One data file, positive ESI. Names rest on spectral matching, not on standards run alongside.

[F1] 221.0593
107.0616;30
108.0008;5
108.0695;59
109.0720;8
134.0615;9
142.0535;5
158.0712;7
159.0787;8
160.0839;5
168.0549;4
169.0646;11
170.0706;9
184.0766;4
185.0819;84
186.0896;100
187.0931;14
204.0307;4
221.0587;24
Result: Ion C10H10ClN4+, likely [M+H]+ of C10H9ClN4; structure open. RT 0.6 min.
Peak assignments: 107.0616 C6H7N2+ | 158.0712 C9H8N3+ (CH2ClN lost) | 170.0706 C10H8N3+ (H2ClN lost) | 185.0819 C10H9N4+ (HCl lost) | 204.0307 C10H7ClN3+ (NH3 lost) | 221.0587 precursor
Structure candidates for C10H9ClN4 [M+H]+, most likely first: 4-N-(6-chloropyridazin-3-yl)benzene-1,4-diamine, Nc1ccc(Nc2ccc(Cl)nn2)cc1: 0.28 | 4-N-(5-chloropyrimidin-2-yl)benzene-1,4-diamine, Nc1ccc(Nc2ncc(Cl)cn2)cc1: 0.04 | Nc1ccc(Nc2nccc(Cl)n2)cc1 (in silico): 0.03 | something else: 0.65

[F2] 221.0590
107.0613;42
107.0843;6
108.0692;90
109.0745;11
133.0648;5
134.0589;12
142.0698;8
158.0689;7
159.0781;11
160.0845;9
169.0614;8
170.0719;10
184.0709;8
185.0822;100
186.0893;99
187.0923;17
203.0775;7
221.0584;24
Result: Ion C10H10ClN4+, likely [M+H]+ of C10H9ClN4; structure open. RT 1.1 min.
Peak assignments: 107.0613 C6H7N2+ | 170.0719 C10H8N3+ (H2ClN lost) | 185.0822 C10H9N4+ (HCl lost) | 221.0584 precursor
Structure candidates for C10H9ClN4 [M+H]+, most likely first: 4-N-(6-chloropyridazin-3-yl)benzene-1,4-diamine, Nc1ccc(Nc2ccc(Cl)nn2)cc1: 0.28 | 4-N-(5-chloropyrimidin-2-yl)benzene-1,4-diamine, Nc1ccc(Nc2ncc(Cl)cn2)cc1: 0.04 | Nc1ccc(Nc2nccc(Cl)n2)cc1 (in silico): 0.03 | something else: 0.65

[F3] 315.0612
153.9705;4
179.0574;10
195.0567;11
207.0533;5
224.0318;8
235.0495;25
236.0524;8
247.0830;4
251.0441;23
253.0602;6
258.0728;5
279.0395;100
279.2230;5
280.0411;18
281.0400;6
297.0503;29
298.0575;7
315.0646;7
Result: Ion C15H11N2O6+, likely [M+H]+ of C15H10N2O6; structure open. RT 1.8 min.
Peak assignments: 195.0567 C12H7N2O+ | 253.0602 C14H9N2O3+ (CH2O3 lost) | 297.0503 C15H9N2O5+ (H2O lost) | 315.0646 precursor

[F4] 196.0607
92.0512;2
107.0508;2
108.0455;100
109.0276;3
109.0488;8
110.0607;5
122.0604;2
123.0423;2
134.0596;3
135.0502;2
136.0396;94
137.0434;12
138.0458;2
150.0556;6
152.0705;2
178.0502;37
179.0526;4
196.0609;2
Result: Tentative: N-Acetyl Mesalazine (C9H9NO4, [M+H]+), CC(=O)Nc1ccc(O)c(C(=O)O)c1, or a close isomer. RT 2.0 min.
Peak assignments: 108.0455 C6H6NO+ (C3H4O3 lost) | 110.0607 C6H8NO+ (C3H2O3 lost) | 136.0396 C7H6NO2+ (C2H4O2 lost) | 150.0556 C8H8NO2+ (CH2O2 lost) | 152.0705 C8H10NO2+ (CO2 lost) | 178.0502 C9H8NO3+ (H2O lost) | 196.0609 precursor

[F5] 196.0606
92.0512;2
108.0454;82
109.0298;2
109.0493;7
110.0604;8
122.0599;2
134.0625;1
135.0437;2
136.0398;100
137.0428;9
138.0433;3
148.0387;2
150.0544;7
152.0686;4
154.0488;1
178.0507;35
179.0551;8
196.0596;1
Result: C9H9NO4, [M+H]+: N-Acetyl Mesalazine or an isomer (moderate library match). CC(=O)Nc1ccc(O)c(C(=O)O)c1. Belongs to Benzenoids / Benzene and substituted derivatives. RT 2.0 min.
Peak assignments: 108.0454 C6H6NO+ (C3H4O3 lost) | 110.0604 C6H8NO+ (C3H2O3 lost) | 136.0398 C7H6NO2+ (C2H4O2 lost) | 150.0544 C8H8NO2+ (CH2O2 lost) | 154.0488 C7H8NO3+ (C2H2O lost) | 178.0507 C9H8NO3+ (H2O lost) | 196.0596 precursor

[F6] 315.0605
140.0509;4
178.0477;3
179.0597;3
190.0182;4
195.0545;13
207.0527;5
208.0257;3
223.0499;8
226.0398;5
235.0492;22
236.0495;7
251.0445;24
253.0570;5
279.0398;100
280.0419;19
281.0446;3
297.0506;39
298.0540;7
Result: Ion C15H11N2O6+, likely [M+H]+ of C15H10N2O6; structure open. RT 2.0 min.
Peak assignments: 140.0509 C10H6N+ | 195.0545 C12H7N2O+ | 223.0499 C13H7N2O2+ (C2H4O4 lost) | 297.0506 C15H9N2O5+ (H2O lost)

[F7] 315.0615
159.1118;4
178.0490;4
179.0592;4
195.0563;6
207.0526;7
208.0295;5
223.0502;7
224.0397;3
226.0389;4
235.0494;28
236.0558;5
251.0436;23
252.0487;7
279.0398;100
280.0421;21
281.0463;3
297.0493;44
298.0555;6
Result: Ion C15H11N2O6+, likely [M+H]+ of C15H10N2O6; structure open. RT 2.0 min.
Peak assignments: 178.0490 C9H8NO3+ | 195.0563 C12H7N2O+ | 223.0502 C13H7N2O2+ (C2H4O4 lost) | 297.0493 C15H9N2O5+ (H2O lost)

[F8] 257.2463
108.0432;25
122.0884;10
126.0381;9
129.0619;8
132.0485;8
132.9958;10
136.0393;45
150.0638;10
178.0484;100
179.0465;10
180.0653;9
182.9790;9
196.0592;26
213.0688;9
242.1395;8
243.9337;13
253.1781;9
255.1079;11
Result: Unknown. RT 2.2 min.

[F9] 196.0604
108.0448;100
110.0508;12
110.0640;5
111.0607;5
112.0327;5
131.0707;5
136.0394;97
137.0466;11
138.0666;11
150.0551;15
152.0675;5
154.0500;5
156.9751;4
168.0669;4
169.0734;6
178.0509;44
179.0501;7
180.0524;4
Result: Level 3: C9H9NO4 | [M+H]+ | N-Acetyl Mesalazine or isomer | CC(=O)Nc1ccc(O)c(C(=O)O)c1. (Benzenoids > Benzene and substituted derivatives). RT 2.5 min.
Peak assignments: 108.0448 C6H6NO+ (C3H4O3 lost) | 136.0394 C7H6NO2+ (C2H4O2 lost) | 150.0551 C8H8NO2+ (CH2O2 lost) | 154.0500 C7H8NO3+ (C2H2O lost) | 178.0509 C9H8NO3+ (H2O lost)

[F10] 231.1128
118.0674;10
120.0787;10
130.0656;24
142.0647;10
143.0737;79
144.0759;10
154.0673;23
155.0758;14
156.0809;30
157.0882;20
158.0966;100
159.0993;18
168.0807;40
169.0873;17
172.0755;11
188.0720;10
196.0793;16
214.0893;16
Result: [M+H]+ of C13H14N2O2. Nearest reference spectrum Tetrahydroharman-3-carboxylic acid, CC1NC(C(=O)O)Cc2c1[nH]c1ccccc21; the fit is partial, so an isomer is as likely. RT 2.7 min.
Peak assignments: 130.0656 C9H8N+ | 142.0647 C10H8N+ (C3H7NO2 lost) | 156.0809 C11H10N+ (C2H5NO2 lost) | 158.0966 C11H12N+ (C2H3NO2 lost) | 168.0807 C12H10N+ (CH5NO2 lost) | 188.0720 C11H10NO2+ (C2H5N lost)

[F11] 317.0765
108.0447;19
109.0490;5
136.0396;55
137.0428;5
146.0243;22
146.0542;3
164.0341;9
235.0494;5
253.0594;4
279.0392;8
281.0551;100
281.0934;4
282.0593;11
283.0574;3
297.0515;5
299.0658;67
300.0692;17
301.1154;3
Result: Ion C15H13N2O6+, likely [M+H]+ of C15H12N2O6; structure open. Likely class: Benzene and substituted derivatives. RT 2.9 min.
Peak assignments: 108.0447 C6H6NO+ | 136.0396 C7H6NO2+ | 164.0341 C8H6NO3+ | 253.0594 C14H9N2O3+ (CH2O2 + H2O lost) | 281.0551 C15H9N2O4+ (2 H2O lost) | 299.0658 C15H11N2O5+ (H2O lost)

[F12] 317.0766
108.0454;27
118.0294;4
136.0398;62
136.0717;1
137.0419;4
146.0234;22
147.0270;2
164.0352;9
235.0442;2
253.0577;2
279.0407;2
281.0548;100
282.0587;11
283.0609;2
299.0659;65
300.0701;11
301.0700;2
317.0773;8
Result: Ion C15H13N2O6+, likely [M+H]+ of C15H12N2O6; structure open. Likely class: Benzene and substituted derivatives. RT 3.0 min.
Peak assignments: 108.0454 C6H6NO+ | 136.0398 C7H6NO2+ | 164.0352 C8H6NO3+ | 281.0548 C15H9N2O4+ (2 H2O lost) | 299.0659 C15H11N2O5+ (H2O lost) | 317.0773 precursor

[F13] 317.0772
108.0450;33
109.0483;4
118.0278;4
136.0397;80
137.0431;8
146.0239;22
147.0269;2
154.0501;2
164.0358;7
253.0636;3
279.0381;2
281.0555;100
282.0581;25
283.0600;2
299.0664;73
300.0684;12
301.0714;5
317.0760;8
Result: Ion C15H13N2O6+, likely [M+H]+ of C15H12N2O6; structure open. RT 3.0 min.
Peak assignments: 108.0450 C6H6NO+ | 136.0397 C7H6NO2+ | 164.0358 C8H6NO3+ | 281.0555 C15H9N2O4+ (2 H2O lost) | 299.0664 C15H11N2O5+ (H2O lost) | 317.0760 precursor

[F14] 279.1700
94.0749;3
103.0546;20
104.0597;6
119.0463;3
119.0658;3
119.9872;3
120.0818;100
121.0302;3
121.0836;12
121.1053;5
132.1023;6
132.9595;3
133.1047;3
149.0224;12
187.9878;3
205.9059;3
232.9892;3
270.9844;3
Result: Ion C15H23N2O3+, likely [M+H]+ of C15H22N2O3; structure open. Likely class: Carboxylic acids and derivatives. RT 3.0 min.
Peak assignments: 103.0546 C8H7+ | 120.0818 C8H10N+ | 132.1023 C6H14NO2+ | 149.0224 C8H5O3+
Structure candidates for C15H22N2O3 [M+H]+, most likely first: H-Phe-Leu-OH, CC(C)CC(NC(=O)C(N)Cc1ccccc1)C(=O)O: 0.09 | Phenylalanylisoleucine, CCC(C)C(NC(=O)C(N)Cc1ccccc1)C(=O)O: 0.03 | something else: 0.88

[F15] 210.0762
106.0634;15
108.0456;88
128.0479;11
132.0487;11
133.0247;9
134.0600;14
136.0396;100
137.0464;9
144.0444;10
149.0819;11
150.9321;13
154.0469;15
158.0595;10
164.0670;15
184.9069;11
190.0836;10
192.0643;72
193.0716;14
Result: Ion C10H12NO4+, likely [M+H]+ of C10H11NO4; structure open. RT 3.2 min.
Peak assignments: 106.0634 C7H8N+ | 108.0456 C6H6NO+ | 128.0479 C9H6N+ (CH6O4 lost) | 134.0600 C8H8NO+ (C2H4O3 lost) | 136.0396 C7H6NO2+ (C3H6O2 lost) | 144.0444 C9H6NO+ (CH6O3 lost) | 192.0643 C10H10NO3+ (H2O lost)

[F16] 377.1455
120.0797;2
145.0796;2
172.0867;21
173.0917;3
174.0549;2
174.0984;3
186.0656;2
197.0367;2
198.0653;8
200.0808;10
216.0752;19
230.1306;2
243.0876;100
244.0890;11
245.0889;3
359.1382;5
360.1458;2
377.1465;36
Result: C17H20N4O6, [M+H]+: Riboflavin or an isomer (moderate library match). Cc1cc2nc3c(=O)[nH]c(=O)nc-3n(CC(O)C(O)C(O)CO)c2cc1C. (Organoheterocyclic compounds > Pteridines and derivatives). RT 3.2 min.
Peak assignments: 172.0867 C10H10N3+ | 198.0653 C11H8N3O+ | 200.0808 C11H10N3O+ | 359.1382 C17H19N4O5+ (H2O lost) | 377.1465 precursor

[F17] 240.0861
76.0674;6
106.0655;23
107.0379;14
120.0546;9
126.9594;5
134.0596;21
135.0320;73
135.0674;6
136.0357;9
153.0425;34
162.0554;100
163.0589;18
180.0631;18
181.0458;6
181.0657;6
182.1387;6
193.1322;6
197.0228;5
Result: Ion C11H14NO5+, likely [M+H]+ of C11H13NO5; structure open. Likely class: Carboxylic acids and derivatives. RT 3.4 min.
Peak assignments: 106.0655 C7H8N+ | 134.0596 C8H8NO+ | 162.0554 C9H8NO2+ (C2H6O3 lost)

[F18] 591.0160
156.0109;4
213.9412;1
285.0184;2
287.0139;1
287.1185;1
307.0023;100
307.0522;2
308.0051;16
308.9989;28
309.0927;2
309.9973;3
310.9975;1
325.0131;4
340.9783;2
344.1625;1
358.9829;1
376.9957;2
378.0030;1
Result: Ion formula C20H18Cl2N8NaO4S2+; adduct and structure open. Likely class: Benzene and substituted derivatives. RT 3.6 min.

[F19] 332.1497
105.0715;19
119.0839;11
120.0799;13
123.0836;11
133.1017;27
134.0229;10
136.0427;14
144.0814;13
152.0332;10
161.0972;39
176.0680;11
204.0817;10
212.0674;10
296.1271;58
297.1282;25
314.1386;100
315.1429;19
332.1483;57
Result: Ion formula probably C18H22NO5+. RT 3.8 min.
Peak assignments: 105.0715 C8H9+ | 119.0839 C9H11+ | 120.0799 C8H10N+ | 133.1017 C10H13+ | 134.0229 C7H4NO2+ | 144.0814 C10H10N+ | 152.0332 C7H6NO3+ | 161.0972 C11H13O+ | 204.0817 C15H10N+ | 296.1271 C18H18NO3+ (2 H2O lost) | 314.1386 C18H20NO4+ (H2O lost) | 332.1483 precursor

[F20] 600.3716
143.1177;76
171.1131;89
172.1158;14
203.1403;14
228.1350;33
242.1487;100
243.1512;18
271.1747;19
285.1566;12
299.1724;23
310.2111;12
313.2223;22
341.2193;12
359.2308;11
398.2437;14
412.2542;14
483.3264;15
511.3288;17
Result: Ion C27H50N7O8+, likely [M+H]+ of C27H49N7O8; structure open. RT 4.1 min.
Peak assignments: 143.1177 C7H15N2O+ | 171.1131 C8H15N2O2+ | 203.1403 C9H19N2O3+ | 228.1350 C10H18N3O3+ | 398.2437 C18H32N5O5+ | 483.3264 C23H43N6O5+ | 511.3288 C24H43N6O6+ (C3H7NO2 lost)

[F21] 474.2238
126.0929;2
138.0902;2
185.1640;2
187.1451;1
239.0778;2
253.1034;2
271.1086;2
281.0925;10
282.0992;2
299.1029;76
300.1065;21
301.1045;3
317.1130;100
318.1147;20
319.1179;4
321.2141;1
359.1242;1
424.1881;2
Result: Ion formula C24H32N3O7+; adduct and structure open. RT 4.2 min.
Peak assignments: 281.0925 C16H13N2O3+ | 299.1029 C16H15N2O4+ | 317.1130 C16H17N2O5+

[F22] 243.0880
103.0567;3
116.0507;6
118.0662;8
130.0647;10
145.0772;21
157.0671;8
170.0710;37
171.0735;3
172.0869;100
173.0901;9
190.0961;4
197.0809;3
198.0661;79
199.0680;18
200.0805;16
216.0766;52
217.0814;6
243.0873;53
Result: C12H10N4O2, seen as [M+H]+. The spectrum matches lumichrome, c1(C)cc2nc3[nH]c(=O)[nH]c(=O)c3nc2cc1C (MSI level 2). RT 4.3 min.
Peak assignments: 118.0662 C8H8N+ | 130.0647 C9H8N+ | 145.0772 C9H9N2+ (C3H2N2O2 lost) | 170.0710 C10H8N3+ (C2H3NO2 lost) | 172.0869 C10H10N3+ (C2HNO2 lost) | 197.0809 C11H9N4+ (CH2O2 lost) | 198.0661 C11H8N3O+ (CH3NO lost) | 200.0805 C11H10N3O+ (HNCO lost) | 216.0766 C11H10N3O2+ (HCN lost) | 243.0873 precursor

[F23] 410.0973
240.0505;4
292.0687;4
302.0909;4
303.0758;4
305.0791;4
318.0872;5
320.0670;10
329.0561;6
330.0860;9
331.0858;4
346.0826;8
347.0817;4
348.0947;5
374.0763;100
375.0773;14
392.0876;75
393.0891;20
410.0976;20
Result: Ion C20H16N3O7+, likely [M+H]+ of C20H15N3O7; structure open. RT 4.3 min.
Peak assignments: 240.0505 C10H10NO6+ | 302.0909 C18H12N3O2+ | 318.0872 C18H12N3O3+ (C2H4O4 lost) | 320.0670 C17H10N3O4+ (C3H6O3 lost) | 330.0860 C19H12N3O3+ (CH4O4 lost) | 346.0826 C19H12N3O4+ (CH2O2 + H2O lost) | 374.0763 C20H12N3O5+ (2 H2O lost) | 392.0876 C20H14N3O6+ (H2O lost) | 410.0976 precursor

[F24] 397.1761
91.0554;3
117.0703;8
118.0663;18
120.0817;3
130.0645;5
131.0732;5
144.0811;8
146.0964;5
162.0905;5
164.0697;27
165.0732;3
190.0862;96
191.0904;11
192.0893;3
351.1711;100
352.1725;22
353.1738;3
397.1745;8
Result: Formula C22H24N2O5, ion [M+H]+. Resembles Benazeprilat (O=C(O)CN1C(=O)C(NC(CCc2ccccc2)C(=O)O)CCc2ccccc21) but not peak for peak; possibly an isomer. RT 4.4 min.
Peak assignments: 91.0554 C7H7+ | 117.0703 C9H9+ | 118.0663 C8H8N+ | 120.0817 C8H10N+ | 130.0645 C9H8N+ | 144.0811 C10H10N+ | 146.0964 C10H12N+ | 162.0905 C10H12NO+ | 164.0697 C9H10NO2+ | 190.0862 C11H12NO2+ | 351.1711 C21H23N2O3+ (CH2O2 lost) | 397.1745 precursor

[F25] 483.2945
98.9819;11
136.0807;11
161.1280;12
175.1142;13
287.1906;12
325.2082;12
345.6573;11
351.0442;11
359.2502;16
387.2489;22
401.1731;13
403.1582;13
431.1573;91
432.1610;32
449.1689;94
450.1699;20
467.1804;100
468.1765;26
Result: Unknown. RT 5.2 min.

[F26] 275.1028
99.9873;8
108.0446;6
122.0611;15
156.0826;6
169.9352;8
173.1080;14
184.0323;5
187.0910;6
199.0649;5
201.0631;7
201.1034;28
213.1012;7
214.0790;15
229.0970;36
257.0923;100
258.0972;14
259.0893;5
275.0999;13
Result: Ion C14H15N2O4+, likely [M+H]+ of C14H14N2O4; structure open. Likely class: Pyridines and derivatives. RT 5.4 min.
Peak assignments: 108.0446 C6H6NO+ | 122.0611 C7H8NO+ | 156.0826 C11H10N+ | 173.1080 C11H13N2+ | 201.1034 C12H13N2O+ (C2H2O3 lost) | 213.1012 C13H13N2O+ (CH2O3 lost) | 229.0970 C13H13N2O2+ (CH2O2 lost) | 257.0923 C14H13N2O3+ (H2O lost) | 275.0999 precursor

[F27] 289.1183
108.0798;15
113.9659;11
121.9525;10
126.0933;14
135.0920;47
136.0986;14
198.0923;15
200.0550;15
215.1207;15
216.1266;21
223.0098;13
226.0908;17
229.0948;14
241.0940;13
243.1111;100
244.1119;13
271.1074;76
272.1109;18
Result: Ion C15H17N2O4+, likely [M+H]+ of C15H16N2O4; structure open. RT 5.8 min.
Peak assignments: 108.0798 C7H10N+ | 126.0933 C7H12NO+ | 135.0920 C8H11N2+ | 198.0923 C13H12NO+ (C2H5NO3 lost) | 229.0948 C13H13N2O2+ (C2H4O2 lost) | 243.1111 C14H15N2O2+ (CH2O2 lost) | 271.1074 C15H15N2O3+ (H2O lost)
Structure candidates for C15H16N2O4 [M+H]+, most likely first: Apaziquone, Cn1c(C=CCO)c(CO)c2c1C(=O)C=C(N1CC1)C2=O: 0.22 | something else: 0.78

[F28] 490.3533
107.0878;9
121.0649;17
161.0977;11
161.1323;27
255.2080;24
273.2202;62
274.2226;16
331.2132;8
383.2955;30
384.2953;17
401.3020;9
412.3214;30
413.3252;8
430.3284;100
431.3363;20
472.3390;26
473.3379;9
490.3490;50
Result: Ion C29H48NO5+, likely [M+H]+ of C29H47NO5; structure open. Likely class: Steroids and steroid derivatives. RT 6.2 min.
Peak assignments: 121.0649 C8H9O+ | 161.0977 C11H13O+ | 161.1323 C12H17+ | 255.2080 C19H27+ | 273.2202 C19H29O+ | 383.2955 C26H39O2+ | 401.3020 C26H41O3+ (C3H7NO2 lost) | 412.3214 C27H42NO2+ (C2H6O3 lost) | 430.3284 C27H44NO3+ (C2H4O2 lost) | 472.3390 C29H46NO4+ (H2O lost) | 490.3490 precursor
Structure candidates for C29H47NO5 [M+H]+, most likely first: CC(=O)OC1CC(CO)CNC12OC1CC3C4CCC5CC(O)CCC5(C)C4CCC3(C)C1C2C (in silico): 0.15 | CC(=O)OC1CCC2(C)C(CCC3C2CCC2(C)C3CC3OC4(NCC(CO)CC4O)C(C)C32)C1 (in silico): 0.03 | something else: 0.82

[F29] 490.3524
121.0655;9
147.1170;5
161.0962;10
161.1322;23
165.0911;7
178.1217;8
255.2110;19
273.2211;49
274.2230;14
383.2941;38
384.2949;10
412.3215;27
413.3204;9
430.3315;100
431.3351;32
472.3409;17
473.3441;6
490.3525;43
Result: Ion C29H48NO5+, likely [M+H]+ of C29H47NO5; structure open. Likely class: Steroids and steroid derivatives. RT 6.2 min.
Peak assignments: 121.0655 C8H9O+ | 147.1170 C11H15+ | 161.0962 C11H13O+ | 161.1322 C12H17+ | 165.0911 C10H13O2+ | 178.1217 C11H16NO+ | 255.2110 C19H27+ | 273.2211 C19H29O+ | 383.2941 C26H39O2+ | 412.3215 C27H42NO2+ (C2H6O3 lost) | 430.3315 C27H44NO3+ (C2H4O2 lost) | 472.3409 C29H46NO4+ (H2O lost) | 490.3525 precursor
Structure candidates for C29H47NO5 [M+H]+, most likely first: CC(=O)OC1CC(CO)CNC12OC1CC3C4CCC5CC(O)CCC5(C)C4CCC3(C)C1C2C (in silico): 0.15 | CC(=O)OC1CCC2(C)C(CCC3C2CCC2(C)C3CC3OC4(NCC(CO)CC4O)C(C)C32)C1 (in silico): 0.03 | something else: 0.82

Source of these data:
Organism or sample type: Homo sapiens
Instrument: maXis
Study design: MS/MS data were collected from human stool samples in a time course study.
Material: stool
Method: maXis instrument, MS/MS
Dataset: Human Stool Study from Human Stool
Tags: Human, Time Course, Stool
